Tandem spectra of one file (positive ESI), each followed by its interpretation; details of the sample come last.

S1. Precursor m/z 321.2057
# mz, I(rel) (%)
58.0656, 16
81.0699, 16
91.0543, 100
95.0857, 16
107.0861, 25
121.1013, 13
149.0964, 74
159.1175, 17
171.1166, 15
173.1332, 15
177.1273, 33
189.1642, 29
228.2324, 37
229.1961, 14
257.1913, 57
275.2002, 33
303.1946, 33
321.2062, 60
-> C19H29O4+; most likely C19H28O4 as [M+H]+. No structure assigned. Confidence 0.81. It comes off at 4.5 min.
Annotated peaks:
  m/z 81.0699 C6H9+
  m/z 91.0543 C7H7+
  m/z 95.0857 C7H11+
  m/z 107.0861 C8H11+
  m/z 121.1013 C9H13+
  m/z 149.0964 C10H13O+
  m/z 159.1175 C12H15+
  m/z 171.1166 C13H15+
  m/z 173.1332 C13H17+
  m/z 177.1273 C12H17O+
  m/z 189.1642 C14H21+
  m/z 229.1961 C17H25+ (C2H4O4 lost)
  m/z 257.1913 C18H25O+ (CH2O2 + H2O lost)
  m/z 275.2002 C18H27O2+ (CH2O2 lost)
  m/z 303.1946 C19H27O3+ (H2O lost)
  m/z 321.2062 C19H29O4+ precursor

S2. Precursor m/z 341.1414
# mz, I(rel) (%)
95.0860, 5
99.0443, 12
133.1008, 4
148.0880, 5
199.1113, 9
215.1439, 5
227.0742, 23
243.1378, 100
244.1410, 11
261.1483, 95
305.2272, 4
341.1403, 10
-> The ion is C17H25O5S+. This ion alone may not settle the call. Confidence 0.94. It comes off at 4.4 min.
Annotated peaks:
  m/z 95.0860 C7H11+
  m/z 99.0443 C5H7O2+
  m/z 133.1008 C10H13+
  m/z 199.1113 C14H15O+
  m/z 215.1439 C15H19O+
  m/z 227.0742 C11H15O3S+
  m/z 243.1378 C16H19O2+ (CH6O3S lost)
  m/z 261.1483 C16H21O3+ (CH4O2S lost)
  m/z 341.1403 C17H25O5S+ precursor

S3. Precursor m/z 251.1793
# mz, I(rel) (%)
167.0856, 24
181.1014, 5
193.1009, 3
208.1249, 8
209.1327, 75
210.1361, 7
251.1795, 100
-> The ion is C19H23+. Confidence 1.00. It comes off at 4.5 min.
Annotated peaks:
  m/z 167.0856 C13H11+ (C6H12 lost)
  m/z 181.1014 C14H13+ (C5H10 lost)
  m/z 193.1009 C15H13+ (C4H10 lost)
  m/z 208.1249 C16H16+•
  m/z 209.1327 C16H17+ (C3H6 lost)
  m/z 251.1795 C19H23+ precursor

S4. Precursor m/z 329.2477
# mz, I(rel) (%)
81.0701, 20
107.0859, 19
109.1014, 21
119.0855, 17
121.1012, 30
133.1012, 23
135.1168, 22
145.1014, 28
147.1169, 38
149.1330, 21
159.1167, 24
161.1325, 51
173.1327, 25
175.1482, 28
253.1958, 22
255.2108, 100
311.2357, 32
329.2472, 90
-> The ion is C22H33O2+. Confidence 1.00. It comes off at 4.5 min.
Annotated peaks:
  m/z 81.0701 C6H9+
  m/z 107.0859 C8H11+
  m/z 109.1014 C8H13+
  m/z 119.0855 C9H11+
  m/z 121.1012 C9H13+
  m/z 133.1012 C10H13+
  m/z 135.1168 C10H15+
  m/z 145.1014 C11H13+
  m/z 147.1169 C11H15+
  m/z 149.1330 C11H17+
  m/z 159.1167 C12H15+
  m/z 161.1325 C12H17+
  m/z 173.1327 C13H17+
  m/z 175.1482 C13H19+
  m/z 253.1958 C19H25+ (C3H8O2 lost)
  m/z 255.2108 C19H27+ (C3H6O2 lost)
  m/z 329.2472 C22H33O2+ precursor

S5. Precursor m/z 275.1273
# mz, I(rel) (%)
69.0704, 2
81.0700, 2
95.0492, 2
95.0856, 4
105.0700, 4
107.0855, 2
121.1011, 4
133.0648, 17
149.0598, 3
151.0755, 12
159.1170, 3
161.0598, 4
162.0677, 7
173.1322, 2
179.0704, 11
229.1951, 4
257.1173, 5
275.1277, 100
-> The ion is C16H19O4+. Confidence 1.00. It comes off at 4.4 min.
Annotated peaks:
  m/z 69.0704 C5H9+
  m/z 81.0700 C6H9+
  m/z 95.0492 C6H7O+
  m/z 95.0856 C7H11+
  m/z 105.0700 C8H9+
  m/z 107.0855 C8H11+
  m/z 121.1011 C9H13+
  m/z 133.0648 C9H9O+
  m/z 149.0598 C9H9O2+
  m/z 151.0755 C9H11O2+
  m/z 159.1170 C12H15+
  m/z 161.0598 C10H9O2+
  m/z 162.0677 C10H10O2+•
  m/z 173.1322 C13H17+
  m/z 179.0704 C10H11O3+ (C6H8O lost)
  m/z 257.1173 C16H17O3+ (H2O lost)
  m/z 275.1277 C16H19O4+ precursor

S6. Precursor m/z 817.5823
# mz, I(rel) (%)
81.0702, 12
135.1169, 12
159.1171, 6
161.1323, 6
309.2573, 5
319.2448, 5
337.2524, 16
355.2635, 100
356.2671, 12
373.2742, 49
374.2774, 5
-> The ion is C48H81O10+. Likely class: Steroids and steroid derivatives. Confidence 1.00. It comes off at 4.4 min.
Chance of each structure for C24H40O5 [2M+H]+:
  30% cholic acid, CC(CCC(=O)O)C1CCC2C3C(O)CC4CC(O)CCC4(C)C3CC(O)C12C
  70% none of these
Annotated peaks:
  m/z 81.0702 C6H9+
  m/z 135.1169 C10H15+
  m/z 159.1171 C12H15+
  m/z 161.1323 C12H17+
  m/z 309.2573 C23H33+
  m/z 337.2524 C24H33O+
  m/z 355.2635 C24H35O2+
  m/z 373.2742 C24H37O3+

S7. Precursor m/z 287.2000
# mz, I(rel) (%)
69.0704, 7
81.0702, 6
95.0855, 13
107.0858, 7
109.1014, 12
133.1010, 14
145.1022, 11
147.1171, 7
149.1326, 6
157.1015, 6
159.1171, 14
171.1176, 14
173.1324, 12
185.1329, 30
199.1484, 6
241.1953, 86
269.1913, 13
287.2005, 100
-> The ion is C19H27O2+. Confidence 1.00. It comes off at 4.4 min.
Annotated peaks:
  m/z 69.0704 C5H9+
  m/z 81.0702 C6H9+
  m/z 95.0855 C7H11+
  m/z 107.0858 C8H11+
  m/z 109.1014 C8H13+
  m/z 133.1010 C10H13+
  m/z 145.1022 C11H13+
  m/z 147.1171 C11H15+
  m/z 149.1326 C11H17+
  m/z 157.1015 C12H13+
  m/z 159.1171 C12H15+
  m/z 171.1176 C13H15+
  m/z 173.1324 C13H17+
  m/z 185.1329 C14H17+
  m/z 199.1484 C15H19+ (C4H8O2 lost)
  m/z 241.1953 C18H25+ (CH2O2 lost)
  m/z 269.1913 C19H25O+ (H2O lost)
  m/z 287.2005 C19H27O2+ precursor

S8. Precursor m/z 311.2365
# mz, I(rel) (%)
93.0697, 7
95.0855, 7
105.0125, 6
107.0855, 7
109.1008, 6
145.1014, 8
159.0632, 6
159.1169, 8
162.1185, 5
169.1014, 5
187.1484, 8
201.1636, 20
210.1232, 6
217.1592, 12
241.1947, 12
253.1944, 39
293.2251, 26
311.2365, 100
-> The ion is C22H31O+. Confidence 0.99. It comes off at 4.5 min.
Chance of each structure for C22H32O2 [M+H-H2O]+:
  30% CC(C=O)C1CCC2C3=CC=C4CC(O)CCC4(C)C3CCC21C
  3% CC#CC1(O)CCC2C3CCC4CC(=O)CCC4(C)C3CCC21C
  67% none of these
Annotated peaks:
  m/z 93.0697 C7H9+
  m/z 95.0855 C7H11+
  m/z 107.0855 C8H11+
  m/z 109.1008 C8H13+
  m/z 145.1014 C11H13+
  m/z 159.1169 C12H15+
  m/z 169.1014 C13H13+
  m/z 187.1484 C14H19+
  m/z 201.1636 C15H21+
  m/z 217.1592 C15H21O+ (C7H10 lost)
  m/z 241.1947 C18H25+ (C4H6O lost)
  m/z 253.1944 C19H25+ (C3H6O lost)
  m/z 311.2365 C22H31O+ precursor

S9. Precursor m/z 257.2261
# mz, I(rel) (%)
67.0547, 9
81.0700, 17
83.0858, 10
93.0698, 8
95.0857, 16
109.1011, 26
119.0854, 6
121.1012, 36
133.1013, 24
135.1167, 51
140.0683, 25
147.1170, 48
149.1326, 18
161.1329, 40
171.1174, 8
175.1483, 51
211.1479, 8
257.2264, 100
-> The ion is C19H29+. Confidence 1.00. It comes off at 4.3 min.
Chance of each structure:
  8% Androstane-3,17-diol, CC12CCC3C(CCC4CC(O)CCC43C)C1CCC2O as [M+H-2H2O]+
  8% CC12CCCC1C1CC=C3CC(O)CCC3(C)C1CC2 as [M+H-H2O]+
  8% CC12CCCC=C1CCC1C2CCC2(C)C(O)CCC12 as [M+H-H2O]+
  76% none of these
Annotated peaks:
  m/z 67.0547 C5H7+
  m/z 81.0700 C6H9+
  m/z 83.0858 C6H11+
  m/z 93.0698 C7H9+
  m/z 95.0857 C7H11+
  m/z 109.1011 C8H13+
  m/z 119.0854 C9H11+
  m/z 121.1012 C9H13+
  m/z 133.1013 C10H13+
  m/z 135.1167 C10H15+
  m/z 147.1170 C11H15+
  m/z 149.1326 C11H17+
  m/z 161.1329 C12H17+ (C7H12 lost)
  m/z 171.1174 C13H15+ (C6H14 lost)
  m/z 175.1483 C13H19+ (C6H10 lost)
  m/z 257.2264 C19H29+ precursor

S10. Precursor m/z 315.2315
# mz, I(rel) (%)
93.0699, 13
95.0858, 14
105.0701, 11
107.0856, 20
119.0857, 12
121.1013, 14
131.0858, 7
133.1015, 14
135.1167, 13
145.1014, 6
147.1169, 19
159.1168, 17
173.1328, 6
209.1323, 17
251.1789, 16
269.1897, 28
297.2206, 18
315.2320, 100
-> The ion is C21H31O2+. Confidence 1.00. It comes off at 4.3 min.
Chance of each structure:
  30% Alfaxalone, CC(=O)C1CCC2C3CCC4CC(O)CCC4(C)C3C(=O)CC12C as [M+H-H2O]+
  11% 16-Dehydropregnenolone, CC(=O)C1=CCC2C3CC=C4CC(O)CCC4(C)C3CCC12C as [M+H]+
  10% 21-Hydroxypregnenolone, CC12CCC(O)CC1=CCC1C2CCC2(C)C(C(=O)CO)CCC12 as [M+H-H2O]+
  6% CC12CC(=O)C3C(CCC4CC(O)CCC43C)C1CCC2=CCO as [M+H-H2O]+
  6% 3alpha,20alpha,21-Trihydroxy-5beta-pregnane-11-one, CC12CC(=O)C3C(CCC4CC(O)CCC43C)C1CCC2C(O)CO as [M+H-2H2O]+
  37% none of these
Annotated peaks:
  m/z 93.0699 C7H9+
  m/z 95.0858 C7H11+
  m/z 105.0701 C8H9+
  m/z 107.0856 C8H11+
  m/z 119.0857 C9H11+
  m/z 121.1013 C9H13+
  m/z 131.0858 C10H11+
  m/z 133.1015 C10H13+
  m/z 135.1167 C10H15+
  m/z 145.1014 C11H13+
  m/z 147.1169 C11H15+
  m/z 159.1168 C12H15+
  m/z 173.1328 C13H17+
  m/z 251.1789 C19H23+ (C2H8O2 lost)
  m/z 269.1897 C19H25O+ (C2H6O lost)
  m/z 297.2206 C21H29O+ (H2O lost)
  m/z 315.2320 C21H31O2+ precursor

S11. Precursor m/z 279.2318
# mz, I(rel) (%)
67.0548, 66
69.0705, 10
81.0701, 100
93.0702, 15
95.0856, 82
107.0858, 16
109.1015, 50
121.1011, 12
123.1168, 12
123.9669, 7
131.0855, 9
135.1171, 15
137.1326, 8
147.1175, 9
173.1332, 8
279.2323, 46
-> The ion is C18H31O2+. Confidence 1.00. It comes off at 4.5 min.
Annotated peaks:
  m/z 67.0548 C5H7+
  m/z 69.0705 C5H9+
  m/z 81.0701 C6H9+
  m/z 93.0702 C7H9+
  m/z 95.0856 C7H11+
  m/z 107.0858 C8H11+
  m/z 109.1015 C8H13+
  m/z 121.1011 C9H13+
  m/z 123.1168 C9H15+
  m/z 131.0855 C10H11+
  m/z 135.1171 C10H15+
  m/z 137.1326 C10H17+
  m/z 147.1175 C11H15+
  m/z 279.2323 C18H31O2+ precursor

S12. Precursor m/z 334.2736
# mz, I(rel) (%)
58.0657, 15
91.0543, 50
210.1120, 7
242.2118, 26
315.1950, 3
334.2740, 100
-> C21H36NO2+; most likely C21H36NO2 as [M]+. No structure assigned. Confidence 0.96. It comes off at 4.4 min.
Chance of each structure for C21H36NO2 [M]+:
  20% C[N+](C)(CCCCCCCCCCCC(=O)O)Cc1ccccc1 (in silico)
  80% none of these
Annotated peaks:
  m/z 58.0657 C3H8N+
  m/z 91.0543 C7H7+
  m/z 242.2118 C14H28NO2+ (C7H8 lost)
  m/z 334.2740 C21H36NO2+ precursor

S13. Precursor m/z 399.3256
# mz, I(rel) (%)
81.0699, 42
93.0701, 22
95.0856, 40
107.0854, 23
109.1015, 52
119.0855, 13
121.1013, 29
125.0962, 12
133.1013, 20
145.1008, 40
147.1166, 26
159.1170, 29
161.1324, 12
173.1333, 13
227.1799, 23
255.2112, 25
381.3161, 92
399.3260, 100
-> The ion is C27H43O2+. Confidence 1.00. It comes off at 4.3 min.
Annotated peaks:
  m/z 81.0699 C6H9+
  m/z 93.0701 C7H9+
  m/z 95.0856 C7H11+
  m/z 107.0854 C8H11+
  m/z 109.1015 C8H13+
  m/z 119.0855 C9H11+
  m/z 121.1013 C9H13+
  m/z 125.0962 C8H13O+
  m/z 133.1013 C10H13+
  m/z 145.1008 C11H13+
  m/z 147.1166 C11H15+
  m/z 159.1170 C12H15+
  m/z 161.1324 C12H17+
  m/z 173.1333 C13H17+
  m/z 227.1799 C17H23+
  m/z 255.2112 C19H27+
  m/z 381.3161 C27H41O+ (H2O lost)
  m/z 399.3260 C27H43O2+ precursor

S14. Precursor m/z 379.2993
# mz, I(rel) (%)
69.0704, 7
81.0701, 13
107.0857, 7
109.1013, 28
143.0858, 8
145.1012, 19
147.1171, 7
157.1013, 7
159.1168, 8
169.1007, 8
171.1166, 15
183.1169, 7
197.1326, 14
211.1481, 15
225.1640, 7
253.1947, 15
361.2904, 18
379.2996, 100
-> The ion is C27H39O+. Confidence 1.00. It comes off at 4.5 min.
Annotated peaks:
  m/z 69.0704 C5H9+
  m/z 81.0701 C6H9+
  m/z 107.0857 C8H11+
  m/z 109.1013 C8H13+
  m/z 143.0858 C11H11+
  m/z 145.1012 C11H13+
  m/z 147.1171 C11H15+
  m/z 157.1013 C12H13+
  m/z 159.1168 C12H15+
  m/z 169.1007 C13H13+
  m/z 171.1166 C13H15+
  m/z 183.1169 C14H15+
  m/z 197.1326 C15H17+
  m/z 211.1481 C16H19+
  m/z 225.1640 C17H21+
  m/z 253.1947 C19H25+
  m/z 361.2904 C27H37+ (H2O lost)
  m/z 379.2996 C27H39O+ precursor

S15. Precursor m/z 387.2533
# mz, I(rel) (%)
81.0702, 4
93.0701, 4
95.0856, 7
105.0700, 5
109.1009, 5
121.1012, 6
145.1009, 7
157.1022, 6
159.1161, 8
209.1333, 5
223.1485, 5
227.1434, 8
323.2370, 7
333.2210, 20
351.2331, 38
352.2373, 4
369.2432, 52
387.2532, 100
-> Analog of Carda-5,20(22)-dienolide, 3,14-dihydroxy-, (3beta,9xi)- (CC12CCC(O)CC1=CCC1C2CCC2(C)C(C3=CC(=O)OC3)CCC12O); mass difference +14.0157, +CH2. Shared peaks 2, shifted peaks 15. Ion C24H35O4+, neutral C24H34O4. The link is tentative. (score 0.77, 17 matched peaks). It comes off at 4.5 min.
Annotated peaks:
  m/z 81.0702 C6H9+
  m/z 93.0701 C7H9+
  m/z 95.0856 C7H11+
  m/z 105.0700 C8H9+
  m/z 109.1009 C8H13+
  m/z 121.1012 C9H13+
  m/z 145.1009 C11H13+
  m/z 157.1022 C12H13+
  m/z 159.1161 C12H15+
  m/z 323.2370 C23H31O+ (CH2O2 + H2O lost)
  m/z 333.2210 C24H29O+ (3 H2O lost)
  m/z 351.2331 C24H31O2+ (2 H2O lost)
  m/z 369.2432 C24H33O3+ (H2O lost)
  m/z 387.2532 C24H35O4+ precursor

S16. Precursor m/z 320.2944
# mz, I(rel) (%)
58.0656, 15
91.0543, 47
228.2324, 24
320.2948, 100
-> C21H38NO+; most likely C21H38NO as [M]+. No structure assigned. Likely class: Benzene and substituted derivatives. Confidence 0.95. It comes off at 4.4 min.
Chance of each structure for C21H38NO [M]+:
  48% benzyl-(12-hydroxydodecyl)-dimethylazanium, C[N+](C)(CCCCCCCCCCCCO)Cc1ccccc1
  12% benzyl-(2-hydroxydodecyl)-dimethylazanium, CCCCCCCCCCC(O)C[N+](C)(C)Cc1ccccc1
  10% benzyl-(11-hydroxydodecyl)-dimethylazanium, CC(O)CCCCCCCCCC[N+](C)(C)Cc1ccccc1
  30% none of these
Annotated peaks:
  m/z 58.0656 C3H8N+
  m/z 91.0543 C7H7+
  m/z 228.2324 C14H30NO+ (C7H8 lost)
  m/z 320.2948 C21H38NO+ precursor

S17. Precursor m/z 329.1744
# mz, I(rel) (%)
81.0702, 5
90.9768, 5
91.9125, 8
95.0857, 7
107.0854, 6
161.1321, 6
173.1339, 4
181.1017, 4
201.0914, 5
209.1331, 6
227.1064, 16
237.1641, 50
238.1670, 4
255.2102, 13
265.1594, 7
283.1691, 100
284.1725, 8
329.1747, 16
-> The ion is C20H25O4+. Confidence 1.00. It comes off at 4.4 min.
Annotated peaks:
  m/z 81.0702 C6H9+
  m/z 95.0857 C7H11+
  m/z 107.0854 C8H11+
  m/z 161.1321 C12H17+
  m/z 181.1017 C14H13+
  m/z 201.0914 C13H13O2+
  m/z 209.1331 C16H17+
  m/z 227.1064 C15H15O2+
  m/z 237.1641 C18H21+ (C2H4O4 lost)
  m/z 265.1594 C19H21O+ (CH2O2 + H2O lost)
  m/z 283.1691 C19H23O2+ (CH2O2 lost)
  m/z 329.1747 C20H25O4+ precursor

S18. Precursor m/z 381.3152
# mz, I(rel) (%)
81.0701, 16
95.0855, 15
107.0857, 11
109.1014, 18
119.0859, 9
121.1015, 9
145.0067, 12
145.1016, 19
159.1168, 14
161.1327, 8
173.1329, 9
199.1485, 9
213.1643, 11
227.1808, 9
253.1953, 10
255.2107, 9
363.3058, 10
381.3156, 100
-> The ion is C27H41O+. Confidence 1.00. Possibly an in-source product of S13. It comes off at 4.3 min.
Annotated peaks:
  m/z 81.0701 C6H9+
  m/z 95.0855 C7H11+
  m/z 107.0857 C8H11+
  m/z 109.1014 C8H13+
  m/z 119.0859 C9H11+
  m/z 121.1015 C9H13+
  m/z 145.1016 C11H13+
  m/z 159.1168 C12H15+
  m/z 161.1327 C12H17+
  m/z 173.1329 C13H17+
  m/z 199.1485 C15H19+
  m/z 213.1643 C16H21+
  m/z 253.1953 C19H25+
  m/z 255.2107 C19H27+
  m/z 363.3058 C27H39+ (H2O lost)
  m/z 381.3156 C27H41O+ precursor

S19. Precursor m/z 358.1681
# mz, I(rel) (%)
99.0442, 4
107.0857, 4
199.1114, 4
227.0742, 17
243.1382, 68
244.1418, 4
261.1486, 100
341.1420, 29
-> The ion is C17H28NO5S+. Confidence 0.97. It comes off at 4.4 min.
Annotated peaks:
  m/z 99.0442 C5H7O2+
  m/z 107.0857 C8H11+
  m/z 199.1114 C14H15O+
  m/z 227.0742 C11H15O3S+
  m/z 243.1382 C16H19O2+
  m/z 261.1486 C16H21O3+ (CH7NO2S lost)
  m/z 341.1420 C17H25O5S+ (NH3 lost)

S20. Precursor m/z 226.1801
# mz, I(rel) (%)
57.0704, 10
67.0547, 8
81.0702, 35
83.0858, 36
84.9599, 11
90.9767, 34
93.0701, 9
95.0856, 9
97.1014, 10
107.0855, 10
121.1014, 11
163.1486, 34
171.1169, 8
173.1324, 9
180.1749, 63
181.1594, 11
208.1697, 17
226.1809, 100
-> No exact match. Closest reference: FA 13:1;O2 ([M+H-H2O]+ 227.1642), shifted by -0.9840 (+HN -O). (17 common, 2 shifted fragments) Ion formula C13H24NO2+. Treat the relationship as a lead only. It comes off at 4.3 min.
Annotated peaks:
  m/z 57.0704 C4H9+
  m/z 67.0547 C5H7+
  m/z 81.0702 C6H9+
  m/z 83.0858 C6H11+
  m/z 93.0701 C7H9+
  m/z 95.0856 C7H11+
  m/z 97.1014 C7H13+
  m/z 107.0855 C8H11+
  m/z 121.1014 C9H13+
  m/z 163.1486 C12H19+ (CH5NO2 lost)
  m/z 180.1749 C12H22N+ (CH2O2 lost)
  m/z 181.1594 C12H21O+ (CH3NO lost)
  m/z 226.1809 C13H24NO2+ precursor

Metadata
Organism: Rattus norvegicus
MS platform: Q Exactive
Preparation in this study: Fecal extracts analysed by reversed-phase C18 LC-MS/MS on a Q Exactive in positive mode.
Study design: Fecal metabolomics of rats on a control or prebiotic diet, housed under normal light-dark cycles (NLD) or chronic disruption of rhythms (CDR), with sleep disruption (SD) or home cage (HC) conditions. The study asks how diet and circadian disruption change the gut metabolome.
Sample: setting: chronic disruption of rhythms; treatment: control diet; material: feces
Study: ONR Primary - Rat - fecal
